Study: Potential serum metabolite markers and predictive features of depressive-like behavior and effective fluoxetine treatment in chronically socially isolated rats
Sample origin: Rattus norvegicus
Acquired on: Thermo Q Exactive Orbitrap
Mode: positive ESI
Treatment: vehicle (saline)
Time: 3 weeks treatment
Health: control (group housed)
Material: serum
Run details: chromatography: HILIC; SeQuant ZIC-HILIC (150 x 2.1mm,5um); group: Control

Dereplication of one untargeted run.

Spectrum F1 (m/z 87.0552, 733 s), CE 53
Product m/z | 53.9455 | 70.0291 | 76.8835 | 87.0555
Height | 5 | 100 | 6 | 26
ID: Ion C3H7N2O+, likely [M+H]+ of C3H6N2O; structure open.
Candidates for C3H6N2O [M+H]+, with the chance of each: 0.33 2-Imidazolidinone, O=C1NCCN1 | 0.03 2-aminoprop-2-enamide, C=C(N)C(N)=O | 0.64 not listed
Annotated peaks: m/z 87.0555 C3H7N2O+ (precursor) | m/z 70.0291 C3H4NO+ (loss of NH3)

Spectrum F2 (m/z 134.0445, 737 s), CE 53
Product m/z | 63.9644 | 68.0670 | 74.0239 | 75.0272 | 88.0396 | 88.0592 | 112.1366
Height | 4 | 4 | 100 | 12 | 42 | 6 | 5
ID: Best structure, with high confidence: Aspartic acid, NC(CC(=O)O)C(=O)O (C4H7NO4, [M+H]+). Class: Carboxylic acids and derivatives.
Candidates for C4H7NO4 [M+H]+, with the chance of each: 0.97 Aspartic acid, NC(CC(=O)O)C(=O)O | 0.03 not listed
Annotated peaks: m/z 88.0396 C3H6NO2+ (loss of CH2O2) | m/z 74.0239 C2H4NO2+ (loss of C2H4O2)

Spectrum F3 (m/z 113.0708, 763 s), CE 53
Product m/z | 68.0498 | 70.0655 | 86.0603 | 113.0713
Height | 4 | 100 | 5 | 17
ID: Composition C5H9N2O+; not identified further.
Annotated peaks: m/z 113.0713 C5H9N2O+ (precursor) | m/z 86.0603 C4H8NO+ (loss of HCN) | m/z 70.0655 C4H8N+ (loss of HNCO)

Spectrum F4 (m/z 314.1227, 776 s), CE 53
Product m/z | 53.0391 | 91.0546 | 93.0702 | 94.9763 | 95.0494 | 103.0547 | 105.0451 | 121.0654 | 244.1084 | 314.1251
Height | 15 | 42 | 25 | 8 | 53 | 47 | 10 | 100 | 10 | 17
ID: Composition C14H20NO7+; not identified further.
Annotated peaks: m/z 314.1251 C14H20NO7+ (precursor) | m/z 121.0654 C8H9O+ | m/z 103.0547 C8H7+ | m/z 95.0494 C6H7O+ | m/z 93.0702 C7H9+ | m/z 91.0546 C7H7+ | m/z 53.0391 C4H5+

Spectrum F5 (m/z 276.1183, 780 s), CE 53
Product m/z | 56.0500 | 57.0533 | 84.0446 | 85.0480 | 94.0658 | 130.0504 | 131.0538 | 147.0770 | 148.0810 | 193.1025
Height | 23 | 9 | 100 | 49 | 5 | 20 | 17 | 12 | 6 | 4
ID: Ion C10H18N3O6+, likely [M+H]+ of C10H17N3O6; structure open. Class: Carboxylic acids and derivatives.
Candidates for C10H17N3O6 [M+H]+, with the chance of each: 0.30 gamma-Glutamylglutamine, NC(=O)CCC(NC(=O)CCC(N)C(=O)O)C(=O)O | 0.07 Gln-Glu, NC(=O)CCC(N)C(=O)NC(CCC(=O)O)C(=O)O | 0.03 GEQ dipeptide, NC(CCC(=O)NC(=O)CCC(N)C(=O)O)C(=O)O | 0.60 not listed
Annotated peaks: m/z 147.0770 C5H11N2O3+ | m/z 130.0504 C5H8NO3+ | m/z 94.0658 C6H8N+ | m/z 84.0446 C4H6NO+ | m/z 56.0500 C3H6N+

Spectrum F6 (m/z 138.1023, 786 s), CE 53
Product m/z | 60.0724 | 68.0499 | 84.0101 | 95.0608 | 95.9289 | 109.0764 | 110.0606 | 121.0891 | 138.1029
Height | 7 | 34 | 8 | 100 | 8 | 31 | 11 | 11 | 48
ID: Ion C7H12N3+, likely [M+H]+ of C7H11N3; structure open.
Candidates for C7H11N3 [M+H]+, with the chance of each: 0.45 5-methyl-3,4,6,7-tetrahydroimidazo[4,5-c]pyridine, CN1CCc2nc[nH]c2C1 | 0.55 not listed
Annotated peaks: m/z 138.1029 C7H12N3+ (precursor) | m/z 109.0764 C6H9N2+ (loss of CH3N) | m/z 95.0608 C5H7N2+ (loss of C2H5N) | m/z 68.0499 C4H6N+ (loss of C3H6N2)

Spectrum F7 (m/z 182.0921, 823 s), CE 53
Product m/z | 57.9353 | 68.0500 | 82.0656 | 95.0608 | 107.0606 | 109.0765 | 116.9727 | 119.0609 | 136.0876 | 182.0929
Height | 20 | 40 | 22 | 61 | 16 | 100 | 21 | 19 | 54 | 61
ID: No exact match. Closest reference: histidine, NC(Cc1c[nH]cn1)C(=O)O ([M+H]+ 156.0768), shifted by +26.0157 (+C2H2). (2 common, 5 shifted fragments) So [M+H]+ of C8H11N3O2. The scaffold is a hypothesis.
Annotated peaks: m/z 182.0929 C8H12N3O2+ (precursor) | m/z 136.0876 C7H10N3+ (loss of CH2O2) | m/z 119.0609 C7H7N2+ (loss of CH5NO2) | m/z 109.0765 C6H9N2+ (loss of C2H3NO2) | m/z 107.0606 C6H7N2+ (loss of C2H5NO2) | m/z 95.0608 C5H7N2+ (loss of C3H5NO2) | m/z 82.0656 C5H8N+ | m/z 68.0500 C4H6N+

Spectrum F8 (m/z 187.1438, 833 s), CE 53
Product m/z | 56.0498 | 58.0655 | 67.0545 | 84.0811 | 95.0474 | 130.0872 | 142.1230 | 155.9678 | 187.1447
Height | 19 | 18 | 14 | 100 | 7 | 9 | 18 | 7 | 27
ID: Composition C9H19N2O2+; not identified further.
Annotated peaks: m/z 187.1447 C9H19N2O2+ (precursor) | m/z 142.1230 C8H16NO+ (loss of CH3NO) | m/z 130.0872 C6H12NO2+ (loss of C3H7N) | m/z 84.0811 C5H10N+ | m/z 67.0545 C5H7+ | m/z 58.0655 C3H8N+ | m/z 56.0498 C3H6N+
